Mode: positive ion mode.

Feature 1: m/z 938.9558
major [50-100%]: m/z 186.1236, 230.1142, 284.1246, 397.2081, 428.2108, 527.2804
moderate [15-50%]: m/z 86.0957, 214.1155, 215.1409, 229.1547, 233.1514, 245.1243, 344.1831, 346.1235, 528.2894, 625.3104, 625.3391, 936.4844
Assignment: Unassigned. RT 290 s.

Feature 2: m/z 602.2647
major [50-100%]: m/z 217.1335
moderate [15-50%]: m/z 116.0694 [C5H10NO2+], 245.1283, 340.1325
minor [0-15%]: m/z 136.0766, 155.0803 [C7H11N2O2+], 167.0811 [C8H11N2O2+], 215.0877, 218.1361, 230.1125 [C9H16N3O4+], 243.0794, 246.1314, 257.0952, 263.1385, 337.2223, 341.1321, 360.1929, 459.2047
Assignment: Likely formula C29H39N5O7S ([M+H]+, ion C29H40N5O7S+). RT 289 s.
Candidates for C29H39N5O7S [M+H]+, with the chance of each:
- CSCCC(NC(=O)C1CCC(=O)N1)C(=O)N1CCCC1C(=O)NC(Cc1ccccc1)C(=O)N1CCCC1C(=O)O (in silico), p=22%
- not listed, p=78%

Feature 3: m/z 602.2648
major [50-100%]: m/z 217.1336
moderate [15-50%]: m/z 230.1137, 245.1281, 340.1329
minor [0-15%]: m/z 116.0701 [C5H10NO2+], 155.0811 [C7H11N2O2+], 167.0810 [C8H11N2O2+], 183.1491 [C10H19N2O+], 213.0863 [C9H13N2O4+], 215.0844, 218.1366, 246.1303, 257.0945, 263.1389, 337.2231, 360.1915, 365.2173, 459.2046
Assignment: Likely formula C29H39N5O7S ([M+H]+, ion C29H40N5O7S+). RT 285 s.
Candidates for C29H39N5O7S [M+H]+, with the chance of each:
- CSCCC(NC(=O)C1CCC(=O)N1)C(=O)N1CCCC1C(=O)NC(Cc1ccccc1)C(=O)N1CCCC1C(=O)O (in silico), p=22%
- not listed, p=78%

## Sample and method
Sample origin: Staphylococcus aureus
Instrument: impact
Strain: LAC
Method: positive polarity, MS2
Medium: CA-MHB
Time: 1.5 h
Title: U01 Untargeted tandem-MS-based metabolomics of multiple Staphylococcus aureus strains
